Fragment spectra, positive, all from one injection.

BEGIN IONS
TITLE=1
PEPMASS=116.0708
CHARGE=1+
56.050 3
56.966 4
70.066 100 C4H8N+ pyrrolinium (proline/pyrrolidine immonium)
71.069 2
74.024 5 C2H4NO2+ loss of C3H6
84.045 3
84.960 8
98.097 3
116.071 23 C5H10NO2+ precursor
END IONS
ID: Proline, O=C(O)C1CCCN1; C5H9NO2, [M+H]+. No standard was run. Estimated probability 0.90. tR 18 s.
Chance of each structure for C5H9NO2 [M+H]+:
  Proline, O=C(O)C1CCCN1 (90%)
  not listed (10%)

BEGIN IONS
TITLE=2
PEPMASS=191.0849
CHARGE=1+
72.045 21 C3H6NO+
78.038 14 C2H8NS+
86.061 3
102.038 15 C4H8NS+ loss of C3H7NO2
103.022 53 C4H7OS+ loss of C3H8N2O
114.038 15 C5H8NS+ loss of C2H7NO2
114.055 100 C5H8NO2+ loss of C2H7NS
120.048 62 C4H10NOS+ loss of C3H5NO
131.064 10 C5H11N2S+ loss of C2H4O2
132.048 13 C5H10NOS+ loss of C2H5NO
145.102 6
146.060 2
149.074 40 C5H13N2OS+ loss of C2H2O
174.058 10 C7H12NO2S+ loss of NH3
191.085 40 C7H15N2O2S+ precursor
END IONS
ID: Ion C7H15N2O2S+, likely [M+H]+ of C7H14N2O2S; structure open. Estimated probability 0.90. tR 146 s.
Chance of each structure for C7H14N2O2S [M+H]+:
  S-[2-(3-aminopropanoylamino)ethyl] ethanethioate, CC(=O)SCCNC(=O)CCN (38%)
  CC(=O)NCCC(=O)SCCN (in silico) (4%)
  not listed (58%)

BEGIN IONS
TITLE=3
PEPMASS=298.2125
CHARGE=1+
110.072 60 C5H8N3+
112.087 8 C5H10N3+
123.045 8 C7H7O2+
156.077 25 C6H10N3O2+
252.207 30 C14H26N3O+ loss of CH2O2
298.212 100 C15H28N3O3+ precursor
END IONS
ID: Ion C15H28N3O3+, likely [M+H]+ of C15H27N3O3; structure open. Likely class: Carboxylic acids and derivatives. Estimated probability 0.74. tR 150 s.

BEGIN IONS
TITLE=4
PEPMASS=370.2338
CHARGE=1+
70.066 1
83.061 2 C4H7N2+
86.097 2
95.061 7 C5H7N2+
110.072 46 C5H8N3+
111.056 1
111.075 1
112.087 3 C5H10N3+
156.077 21 C6H10N3O2+
324.228 21 C17H30N3O3+ loss of CH2O2
325.233 2
326.245 2 C17H32N3O3+ loss of CO2
370.234 100 C18H32N3O5+ precursor
END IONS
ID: Tentative composition C18H32N3O5+. Likely class: Carboxylic acids and derivatives. Estimated probability 0.84. tR 152 s.

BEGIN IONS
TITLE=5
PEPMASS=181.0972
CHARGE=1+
93.070 5 C7H9+ loss of C2H4N2O2
116.966 4
120.081 4 C8H10N+ loss of CH3NO2
135.091 8 C8H11N2+ loss of CH2O2
136.076 14 C8H10NO+ loss of CH3NO
138.092 4
140.068 9
163.087 100 C9H11N2O+ loss of H2O
164.071 7 C9H10NO2+ loss of NH3
176.981 7
181.097 70 C9H13N2O2+ precursor
END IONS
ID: The ion is C9H13N2O2+. Estimated probability 1.00. tR 157 s.

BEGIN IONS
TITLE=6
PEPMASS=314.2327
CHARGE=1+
57.071 3
58.066 99 C3H8N+
81.071 12 C6H9+
83.086 3
84.081 7 C5H10N+
123.117 27 C9H15+
131.086 3
133.102 5 C10H13+
134.852 2
140.144 15 C9H18N+
194.098 3
196.919 3
261.978 3
297.185 4
297.222 4
314.233 100 C17H32NO4+ precursor
END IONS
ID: The ion is C17H32NO4+. Likely class: Fatty Acyls. Estimated probability 0.99. tR 190 s.

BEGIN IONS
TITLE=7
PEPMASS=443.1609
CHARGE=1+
57.071 15 C4H9+
72.081 7 C4H10N+
85.065 5 C5H9O+
86.097 11 C5H12N+
114.038 5 C5H8NS+
123.954 4
124.076 5 C7H10NO+
142.086 14 C7H12NO2+
159.059 15 C6H11N2OS+
175.054 4
184.097 10 C9H14NO3+
243.116 12 C12H20O3P+
261.127 42 C11H21N2O3S+
345.184 100 C16H29N2O4S+ loss of H3PO4
346.187 12
359.104 11 C11H24N2O7PS+ loss of C5H8O
END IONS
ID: Ion C16H32N2O8PS+, likely [M+H]+ of C16H31N2O8PS; structure open. Likely class: Carboxylic acids and derivatives. Estimated probability 0.92. tR 192 s.

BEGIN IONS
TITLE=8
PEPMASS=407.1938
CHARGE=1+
77.030 1
84.082 2 C5H10N+
128.071 4 C6H10NO2+
147.112 1 C6H15N2O2+
149.096 2 C10H13O+
163.075 4 C10H11O2+
174.106 1
180.102 1 C10H14NO2+
201.127 1 C14H17O+
215.143 10 C15H19O+
227.141 1 C14H20NaO+
243.138 13 C16H19O2+
243.160 2 C13H23O4+
245.154 2 C16H21O2+
335.909 1
389.244 13
407.195 100 C22H28N2NaO4+ precursor
END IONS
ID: Ion C22H28N2NaO4+, likely [M+Na]+ of C22H28N2O4; structure open. Another ion of the same compound would help confirm this. Estimated probability 0.91. tR 195 s.

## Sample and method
Organism: Rattus norvegicus
MS platform: Q Exactive
Study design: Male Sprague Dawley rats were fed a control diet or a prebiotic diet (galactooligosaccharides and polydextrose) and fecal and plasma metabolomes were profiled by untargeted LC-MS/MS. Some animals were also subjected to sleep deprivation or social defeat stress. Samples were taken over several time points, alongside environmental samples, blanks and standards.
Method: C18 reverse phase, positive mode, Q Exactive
Material: feces
Treatment: prebiotic diet (GOS and polydextrose)
Latitude and longitude as deposited: 42.06 N, 87.67 W
Extract: methanol-water methanol-water (1:1)
Strain: Sprague Dawley
Sleep: ad libitum
Time: time point 3
Data set: ONR Primary - Stool and Plasma
